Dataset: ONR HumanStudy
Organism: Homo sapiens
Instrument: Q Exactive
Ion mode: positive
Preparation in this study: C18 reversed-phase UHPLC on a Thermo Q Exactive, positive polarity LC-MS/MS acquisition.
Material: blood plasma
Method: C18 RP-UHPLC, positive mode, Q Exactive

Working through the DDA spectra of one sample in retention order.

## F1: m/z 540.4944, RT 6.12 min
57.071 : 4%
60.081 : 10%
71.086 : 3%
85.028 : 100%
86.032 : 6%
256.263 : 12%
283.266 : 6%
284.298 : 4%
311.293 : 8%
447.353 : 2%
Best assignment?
Ion formula C33H66NO4+; adduct and structure open. Likely class: Fatty Acyls.
Fragment ions: 57.071: C4H9+; 60.081: C3H10N+; 85.028: C4H5O2+; 256.263: C16H34NO+; 311.293: C20H39O2+

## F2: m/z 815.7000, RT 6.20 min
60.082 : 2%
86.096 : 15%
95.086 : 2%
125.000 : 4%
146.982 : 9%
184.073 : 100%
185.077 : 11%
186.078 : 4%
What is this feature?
[M+H]+ of SM 42:1;O2, C47H95N2O6P.
Fragment ions: 86.096: C5H12N+; 125.000: C2H6O4P+; 184.073: C5H15NO4P+

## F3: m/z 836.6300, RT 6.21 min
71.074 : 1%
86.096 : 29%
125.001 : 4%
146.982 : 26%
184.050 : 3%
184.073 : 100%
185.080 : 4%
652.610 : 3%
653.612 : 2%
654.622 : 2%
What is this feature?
Ion formula C47H92KNO6P+; adduct and structure open. This ion alone may not settle the call.
Fragment ions: 86.096: C5H12N+

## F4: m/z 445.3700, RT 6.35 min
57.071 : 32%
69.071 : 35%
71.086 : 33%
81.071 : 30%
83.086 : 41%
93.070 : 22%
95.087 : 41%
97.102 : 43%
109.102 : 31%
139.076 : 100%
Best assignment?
Ion formula C29H49O3+; adduct and structure open.
Chance of each structure for C29H48O3 [M+H]+: CC(=CC(=O)c1c(C)c(O)c(C)c(C)c1O)CCCC(C)CCCC(C)CCCC(C)C, p=6%; CC(=CCC1=C(C)C(=O)C2(C)OC2(C)C1=O)CCCC(C)CCCC(C)CCCC(C)C, p=3%; Cc1c(C)c2c(c(C=O)c1O)CCC(C)(CCCC(C)CCCC(C)CCCC(C)C)O2, p=3%; Cc1cc2c(c(C)c1O)C(=O)CC(C)(CCCC(C)CCCC(C)CCCCC(C)C)O2 (in silico), p=3%; none of these, p=85%
Fragment ions: 57.071: C4H9+; 69.071: C5H9+; 71.086: C5H11+; 81.071: C6H9+; 83.086: C6H11+; 93.070: C7H9+; 95.087: C7H11+; 97.102: C7H13+; 139.076: C8H11O2+

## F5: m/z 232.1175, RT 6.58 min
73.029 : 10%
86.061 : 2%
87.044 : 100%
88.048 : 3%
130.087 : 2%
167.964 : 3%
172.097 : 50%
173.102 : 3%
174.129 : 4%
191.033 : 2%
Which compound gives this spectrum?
C10H18NO5+; most likely C10H17NO5 as [M+H]+. No structure assigned.
Chance of each structure for C10H17NO5 [M+H]+: 2-[acetyl(2-acetyloxyethyl)amino]ethyl acetate, CC(=O)OCCN(CCOC(C)=O)C(C)=O, p=51%; none of these, p=49%
Fragment ions: 73.029: C3H5O2+; 87.044: C4H7O2+; 172.097: C8H14NO3+ loss of C2H4O2
